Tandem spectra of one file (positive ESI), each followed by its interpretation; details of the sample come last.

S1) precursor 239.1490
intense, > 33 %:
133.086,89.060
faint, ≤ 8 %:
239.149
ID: Ion formula C10H23O6+; adduct and structure open. Possibly formed in the source. Elutes at 39 s.
Assigned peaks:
89.060 C4H9O2+ (loss of C6H14O4)
133.086 C6H13O3+ (loss of C4H10O3)
239.149 precursor

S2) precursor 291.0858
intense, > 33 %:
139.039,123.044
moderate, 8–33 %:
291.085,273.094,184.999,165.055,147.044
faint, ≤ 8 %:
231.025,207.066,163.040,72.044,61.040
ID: Formula C15H14O6, ion [M+H]+. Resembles epicatechin (Oc1cc(O)c2c(c1)OC(c1ccc(O)c(O)c1)C(O)C2) but not peak for peak; possibly an isomer. The spectrum does not separate it from 3`,4,4`,5,7-Pentahydroxyflavan (Oc1cc(O)c2c(c1)OC(c1ccc(O)c(O)c1)CC2O). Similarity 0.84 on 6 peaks. Elutes at 44 s.
Assigned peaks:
123.044 C7H7O2+ (loss of C8H8O4)
139.039 C7H7O3+ (loss of C8H8O3)
147.044 C9H7O2+ (loss of C6H8O4)
163.040 C9H7O3+ (loss of C6H8O3)
165.055 C9H9O3+ (loss of C6H6O3)
207.066 C11H11O4+ (loss of C4H4O2)
291.085 precursor

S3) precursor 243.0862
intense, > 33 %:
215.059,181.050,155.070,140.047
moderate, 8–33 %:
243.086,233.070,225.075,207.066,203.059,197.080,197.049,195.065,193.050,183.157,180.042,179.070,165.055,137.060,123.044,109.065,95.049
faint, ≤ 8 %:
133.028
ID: Ion C11H15O6+, likely [M+H]+ of C11H14O6; structure open. Class: Organooxygen compounds. Elutes at 53 s.
Structure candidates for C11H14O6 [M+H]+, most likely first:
0.48 2,3-dihydroxy-1-(4-hydroxy-3,5-dimethoxyphenyl)propan-1-one, COc1cc(C(=O)C(O)CO)cc(OC)c1O
0.04 methyl 2-hydroxy-2-(4-hydroxy-3,5-dimethoxyphenyl)acetate, COC(=O)C(O)c1cc(OC)c(O)c(OC)c1
0.48 something else
Assigned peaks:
95.049 C6H7O+ (loss of C5H8O5)
109.065 C7H9O+ (loss of C4H6O5)
123.044 C7H7O2+ (loss of C4H8O4)
133.028 C8H5O2+ (loss of C3H10O4)
137.060 C8H9O2+ (loss of C3H6O4)
140.047 C7H8O3+•
155.070 C8H11O3+ (loss of C3H4O3)
165.055 C9H9O3+ (loss of C2H6O3)
179.070 C10H11O3+ (loss of CH2O2 + H2O)
180.042 C9H8O4+•
181.050 C9H9O4+ (loss of C2H6O2)
193.050 C10H9O4+ (loss of CH6O2)
195.065 C10H11O4+ (loss of CH4O2)
197.080 C10H13O4+ (loss of CH2O2)
207.066 C11H11O4+ (loss of 2 H2O)
225.075 C11H13O5+ (loss of H2O)
243.086 precursor

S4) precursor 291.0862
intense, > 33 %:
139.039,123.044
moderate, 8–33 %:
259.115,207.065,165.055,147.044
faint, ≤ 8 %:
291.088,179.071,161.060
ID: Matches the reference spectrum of epicatechin. Formula C15H14O6, ion [M+H]+, structure Oc1cc(O)c2c(c1)OC(c1ccc(O)c(O)c1)C(O)C2. Alternative with the same formula: 3`,4,4`,5,7-Pentahydroxyflavan (Oc1cc(O)c2c(c1)OC(c1ccc(O)c(O)c1)CC2O). Elutes at 60 s.
Assigned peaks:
123.044 C7H7O2+ (loss of C8H8O4)
139.039 C7H7O3+ (loss of C8H8O3)
147.044 C9H7O2+ (loss of C6H8O4)
161.060 C10H9O2+ (loss of C5H6O4)
165.055 C9H9O3+ (loss of C6H6O3)
179.071 C10H11O3+ (loss of C5H4O3)
207.065 C11H11O4+ (loss of C4H4O2)
291.088 precursor

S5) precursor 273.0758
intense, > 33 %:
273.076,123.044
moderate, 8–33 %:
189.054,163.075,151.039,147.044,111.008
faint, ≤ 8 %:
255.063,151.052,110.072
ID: Ion formula C15H13O5+; adduct and structure open. Elutes at 64 s.
Assigned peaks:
111.008 C5H3O3+ (loss of C10H10O2)
123.044 C7H7O2+ (loss of C8H6O3)
147.044 C9H7O2+ (loss of C6H6O3)
151.039 C8H7O3+ (loss of C7H6O2)
189.054 C11H9O3+ (loss of C4H4O2)
273.076 precursor

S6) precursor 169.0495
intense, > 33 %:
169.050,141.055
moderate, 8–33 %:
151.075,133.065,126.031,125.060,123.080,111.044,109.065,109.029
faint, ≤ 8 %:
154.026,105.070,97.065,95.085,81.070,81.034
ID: Ion C8H9O4+, likely [M+H]+ of C8H8O4; structure open. Elutes at 66 s.
Structure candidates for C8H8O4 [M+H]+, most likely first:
0.18 2,6-Dimethoxyquinone, COC1=CC(=O)C=C(OC)C1=O
0.14 2,5-Dimethoxy-1,4-benzoquinone, COC1=CC(=O)C(OC)=CC1=O
0.05 4,5-dimethoxycyclohexa-3,5-diene-1,2-dione, COC1=CC(=O)C(=O)C=C1OC
0.04 3,5-dimethoxycyclohexa-3,5-diene-1,2-dione, COC1=CC(=O)C(=O)C(OC)=C1
0.59 something else
Assigned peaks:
81.034 C5H5O+ (loss of C3H4O3)
81.070 C6H9+ (loss of C2O4)
97.065 C6H9O+ (loss of C2O3)
109.029 C6H5O2+ (loss of C2H4O2)
111.044 C6H7O2+ (loss of C2H2O2)
125.060 C7H9O2+ (loss of CO2)
126.031 C6H6O3+•
141.055 C7H9O3+ (loss of CO)
169.050 precursor

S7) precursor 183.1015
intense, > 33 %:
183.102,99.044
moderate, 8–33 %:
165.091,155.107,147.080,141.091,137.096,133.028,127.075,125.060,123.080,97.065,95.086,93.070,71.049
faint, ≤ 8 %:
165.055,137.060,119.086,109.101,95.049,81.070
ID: Ion C10H15O3+, likely [M+H]+ of C10H14O3; structure open. Elutes at 69 s.
Assigned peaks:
71.049 C4H7O+ (loss of C6H8O2)
81.070 C6H9+ (loss of C4H6O3)
93.070 C7H9+ (loss of C3H6O3)
95.049 C6H7O+ (loss of C4H8O2)
95.086 C7H11+ (loss of C3H4O3)
97.065 C6H9O+ (loss of C4H6O2)
99.044 C5H7O2+ (loss of C5H8O)
109.101 C8H13+ (loss of C2H2O3)
119.086 C9H11+ (loss of CH2O2 + H2O)
123.080 C8H11O+ (loss of C2H4O2)
125.060 C7H9O2+ (loss of C3H6O)
127.075 C7H11O2+ (loss of C3H4O)
137.060 C8H9O2+ (loss of C2H6O)
137.096 C9H13O+ (loss of CH2O2)
141.091 C8H13O2+ (loss of C2H2O)
147.080 C10H11O+ (loss of 2 H2O)
155.107 C9H15O2+ (loss of CO)
165.091 C10H13O2+ (loss of H2O)
183.102 precursor

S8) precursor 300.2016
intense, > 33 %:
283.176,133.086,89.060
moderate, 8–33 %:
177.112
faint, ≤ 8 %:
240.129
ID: C12H26O7, seen as [M+NH4]+; assigned to Hexaethylene glycol, OCCOCCOCCOCCOCCOCCO. Elutes at 76 s.
Structure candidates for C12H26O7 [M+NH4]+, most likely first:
0.94 Hexaethylene glycol, OCCOCCOCCOCCOCCOCCO
0.06 something else
Assigned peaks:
89.060 C4H9O2+
133.086 C6H13O3+ (loss of C6H17NO4)
283.176 C12H27O7+ (loss of NH3)

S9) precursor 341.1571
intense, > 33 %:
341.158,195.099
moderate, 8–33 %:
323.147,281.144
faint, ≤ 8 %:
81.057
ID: Ion C15H26NaO7+, likely [M+Na]+ of C15H26O7; structure open. Elutes at 88 s.
Assigned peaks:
195.099 C9H16NaO3+ (loss of C6H10O4)
323.147 C15H24NaO6+ (loss of H2O)
341.158 precursor

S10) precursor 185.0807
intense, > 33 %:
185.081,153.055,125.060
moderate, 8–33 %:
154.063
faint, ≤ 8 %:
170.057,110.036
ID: [M+H]+, C9H12O4, COc1cc(O)cc(OC)c1OC, 3,4,5-Trimethoxyphenol [level 2]. Elutes at 93 s.
Assigned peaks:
125.060 C7H9O2+ (loss of C2H4O2)
153.055 C8H9O3+ (loss of CH4O)
154.063 C8H10O3+•
185.081 precursor

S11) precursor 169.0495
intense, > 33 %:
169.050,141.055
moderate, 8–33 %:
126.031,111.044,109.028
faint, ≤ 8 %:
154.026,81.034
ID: Ion C8H9O4+, likely [M+H]+ of C8H8O4; structure open. Elutes at 96 s.
Structure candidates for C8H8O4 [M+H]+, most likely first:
0.30 2,6-Dimethoxyquinone, COC1=CC(=O)C=C(OC)C1=O
0.17 2,5-Dimethoxy-1,4-benzoquinone, COC1=CC(=O)C(OC)=CC1=O
0.09 4,5-dimethoxycyclohexa-3,5-diene-1,2-dione, COC1=CC(=O)C(=O)C=C1OC
0.05 3,5-dimethoxycyclohexa-3,5-diene-1,2-dione, COC1=CC(=O)C(=O)C(OC)=C1
0.39 something else
Assigned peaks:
81.034 C5H5O+ (loss of C3H4O3)
109.028 C6H5O2+ (loss of C2H4O2)
111.044 C6H7O2+ (loss of C2H2O2)
126.031 C6H6O3+•
141.055 C7H9O3+ (loss of CO)
169.050 precursor

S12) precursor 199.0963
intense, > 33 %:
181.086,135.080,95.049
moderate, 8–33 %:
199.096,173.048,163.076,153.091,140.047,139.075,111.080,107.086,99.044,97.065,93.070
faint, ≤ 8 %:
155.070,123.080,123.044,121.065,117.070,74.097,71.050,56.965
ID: Ion C10H15O4+, likely [M+H]+ of C10H14O4; structure open. Elutes at 102 s.
Assigned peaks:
71.050 C4H7O+ (loss of C6H8O3)
93.070 C7H9+ (loss of C3H6O4)
95.049 C6H7O+ (loss of C4H8O3)
97.065 C6H9O+ (loss of C4H6O3)
99.044 C5H7O2+ (loss of C5H8O2)
107.086 C8H11+ (loss of C2H4O4)
111.080 C7H11O+ (loss of C3H4O3)
117.070 C9H9+ (loss of CH6O4)
121.065 C8H9O+ (loss of C2H6O3)
123.044 C7H7O2+ (loss of C3H8O2)
123.080 C8H11O+ (loss of C2H4O3)
135.080 C9H11O+ (loss of CH2O2 + H2O)
139.075 C8H11O2+ (loss of C2H4O2)
140.047 C7H8O3+•
153.091 C9H13O2+ (loss of CH2O2)
155.070 C8H11O3+ (loss of C2H4O)
163.076 C10H11O2+ (loss of 2 H2O)
181.086 C10H13O3+ (loss of H2O)
199.096 precursor

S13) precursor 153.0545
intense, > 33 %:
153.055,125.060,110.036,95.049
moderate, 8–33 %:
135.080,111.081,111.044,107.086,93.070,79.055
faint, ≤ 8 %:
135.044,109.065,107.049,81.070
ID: Ion formula C8H9O3+; adduct and structure open. Elutes at 102 s.
Assigned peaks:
79.055 C6H7+ (loss of C2H2O3)
81.070 C6H9+ (loss of C2O3)
95.049 C6H7O+ (loss of C2H2O2)
107.049 C7H7O+ (loss of CH2O2)
109.065 C7H9O+ (loss of CO2)
110.036 C6H6O2+•
111.044 C6H7O2+ (loss of C2H2O)
125.060 C7H9O2+ (loss of CO)
135.044 C8H7O2+ (loss of H2O)
153.055 precursor

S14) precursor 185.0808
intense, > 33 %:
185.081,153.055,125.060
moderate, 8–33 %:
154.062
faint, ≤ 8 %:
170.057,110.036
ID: Neutral formula C9H12O4 ([M+H]+); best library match 3,4,5-Trimethoxyphenol, SMILES COc1cc(O)cc(OC)c1OC. Elutes at 109 s.
Assigned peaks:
125.060 C7H9O2+ (loss of C2H4O2)
153.055 C8H9O3+ (loss of CH4O)
154.062 C8H10O3+•
185.081 precursor

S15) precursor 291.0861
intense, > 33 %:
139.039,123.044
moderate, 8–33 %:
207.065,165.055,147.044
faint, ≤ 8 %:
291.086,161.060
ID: [M+H]+ of epicatechin (C15H14O6); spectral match. Oc1cc(O)c2c(c1)OC(c1ccc(O)c(O)c1)C(O)C2 Could also be 3`,4,4`,5,7-Pentahydroxyflavan (Oc1cc(O)c2c(c1)OC(c1ccc(O)c(O)c1)CC2O). Elutes at 111 s.
Assigned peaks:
123.044 C7H7O2+ (loss of C8H8O4)
139.039 C7H7O3+ (loss of C8H8O3)
147.044 C9H7O2+ (loss of C6H8O4)
161.060 C10H9O2+ (loss of C5H6O4)
165.055 C9H9O3+ (loss of C6H6O3)
207.065 C11H11O4+ (loss of C4H4O2)
291.086 precursor

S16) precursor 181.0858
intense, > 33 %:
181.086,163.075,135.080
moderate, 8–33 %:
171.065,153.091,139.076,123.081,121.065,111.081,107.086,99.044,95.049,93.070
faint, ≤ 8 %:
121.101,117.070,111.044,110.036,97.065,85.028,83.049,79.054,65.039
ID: Ion formula C10H13O3+; adduct and structure open. Elutes at 114 s.
Assigned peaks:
65.039 C5H5+ (loss of C5H8O3)
79.054 C6H7+ (loss of C4H6O3)
83.049 C5H7O+ (loss of C5H6O2)
85.028 C4H5O2+ (loss of C6H8O)
93.070 C7H9+ (loss of C3H4O3)
95.049 C6H7O+ (loss of C4H6O2)
97.065 C6H9O+ (loss of C4H4O2)
99.044 C5H7O2+ (loss of C5H6O)
107.086 C8H11+ (loss of C2H2O3)
111.044 C6H7O2+ (loss of C4H6O)
111.081 C7H11O+ (loss of C3H2O2)
117.070 C9H9+ (loss of CH2O2 + H2O)
121.065 C8H9O+ (loss of C2H4O2)
123.081 C8H11O+ (loss of C2H2O2)
135.080 C9H11O+ (loss of CH2O2)
139.076 C8H11O2+ (loss of C2H2O)
153.091 C9H13O2+ (loss of CO)
163.075 C10H11O2+ (loss of H2O)
181.086 precursor

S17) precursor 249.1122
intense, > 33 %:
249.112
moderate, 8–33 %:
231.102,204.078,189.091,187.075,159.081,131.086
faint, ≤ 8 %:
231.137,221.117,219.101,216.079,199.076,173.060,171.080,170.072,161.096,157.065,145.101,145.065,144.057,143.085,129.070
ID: Ion formula C14H17O4+; adduct and structure open. Elutes at 149 s.
Assigned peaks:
129.070 C10H9+ (loss of C4H8O4)
131.086 C10H11+ (loss of C4H6O4)
143.085 C11H11+ (loss of C3H6O4)
144.057 C10H8O+•
145.065 C10H9O+ (loss of C4H8O3)
145.101 C11H13+ (loss of C3H4O4)
157.065 C11H9O+ (loss of C3H8O3)
159.081 C11H11O+ (loss of C3H6O3)
161.096 C11H13O+ (loss of C3H4O3)
170.072 C12H10O+•
171.080 C12H11O+ (loss of C2H6O3)
173.060 C11H9O2+ (loss of C3H8O2)
187.075 C12H11O2+ (loss of C2H6O2)
189.091 C12H13O2+ (loss of C2H4O2)
199.076 C13H11O2+ (loss of CH6O2)
204.078 C12H12O3+•
216.079 C13H12O3+•
219.101 C13H15O3+ (loss of CH2O)
221.117 C13H17O3+ (loss of CO)
231.102 C14H15O3+ (loss of H2O)
249.112 precursor

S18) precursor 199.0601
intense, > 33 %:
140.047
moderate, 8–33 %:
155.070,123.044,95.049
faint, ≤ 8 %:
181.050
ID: Level 2: Syringic acid | C9H10O5 | [M+H]+ | COc1cc(C(=O)O)cc(OC)c1O. Elutes at 157 s.
Assigned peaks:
95.049 C6H7O+ (loss of C3H4O4)
123.044 C7H7O2+ (loss of C2H4O3)
140.047 C7H8O3+•
155.070 C8H11O3+ (loss of CO2)
181.050 C9H9O4+ (loss of H2O)

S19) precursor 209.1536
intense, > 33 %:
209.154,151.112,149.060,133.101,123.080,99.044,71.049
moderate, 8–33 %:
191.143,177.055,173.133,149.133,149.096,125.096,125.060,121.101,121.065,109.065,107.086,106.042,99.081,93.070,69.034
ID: Ion formula C13H21O2+; adduct and structure open. Elutes at 158 s.
Assigned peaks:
69.034 C4H5O+ (loss of C9H16O)
71.049 C4H7O+ (loss of C9H14O)
93.070 C7H9+ (loss of C6H12O2)
99.044 C5H7O2+ (loss of C8H14)
99.081 C6H11O+ (loss of C7H10O)
106.042 C7H6O+•
107.086 C8H11+ (loss of C5H10O2)
109.065 C7H9O+ (loss of C6H12O)
121.065 C8H9O+ (loss of C5H12O)
121.101 C9H13+ (loss of C4H8O2)
123.080 C8H11O+ (loss of C5H10O)
125.060 C7H9O2+ (loss of C6H12)
125.096 C8H13O+ (loss of C5H8O)
133.101 C10H13+ (loss of C3H8O2)
149.096 C10H13O+ (loss of C3H8O)
149.133 C11H17+ (loss of C2H4O2)
151.112 C10H15O+ (loss of C3H6O)
173.133 C13H17+ (loss of 2 H2O)
191.143 C13H19O+ (loss of H2O)
209.154 precursor

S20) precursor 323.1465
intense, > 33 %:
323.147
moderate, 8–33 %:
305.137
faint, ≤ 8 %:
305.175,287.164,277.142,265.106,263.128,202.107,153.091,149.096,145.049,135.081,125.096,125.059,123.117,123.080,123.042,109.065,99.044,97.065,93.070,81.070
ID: Ion C15H24NaO6+, likely [M+Na]+ of C15H24O6; structure open. Elutes at 160 s.
Assigned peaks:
81.070 C6H9+
93.070 C7H9+
97.065 C6H9O+
99.044 C5H7O2+
109.065 C7H9O+
123.042 C5H8NaO2+
123.080 C8H11O+
123.117 C9H15+
125.059 C7H9O2+ (loss of C8H15NaO4)
125.096 C8H13O+ (loss of C7H11NaO5)
135.081 C9H11O+ (loss of C6H13NaO5)
145.049 C6H9O4+ (loss of C9H15NaO2)
149.096 C10H13O+ (loss of C5H11NaO5)
153.091 C9H13O2+ (loss of C6H11NaO4)
263.128 C15H19O4+ (loss of H5NaO2)
265.106 C12H18NaO5+ (loss of C3H6O)
277.142 C14H22NaO4+ (loss of CH2O2)
305.137 C15H22NaO5+ (loss of H2O)
323.147 precursor

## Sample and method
Sample origin: Homo sapiens
Acquired on: Q Exactive
Preparation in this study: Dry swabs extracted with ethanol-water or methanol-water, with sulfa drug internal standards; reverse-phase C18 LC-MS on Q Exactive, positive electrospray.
Treatment: bacteriophage therapy with antibiotics
Method: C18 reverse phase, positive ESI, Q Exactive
Extract: methanol-water (4:1)
Clinical group: Staphylococcus aureus device infection
Time: day 9
Material: saliva swab
Title: Bacteriophage
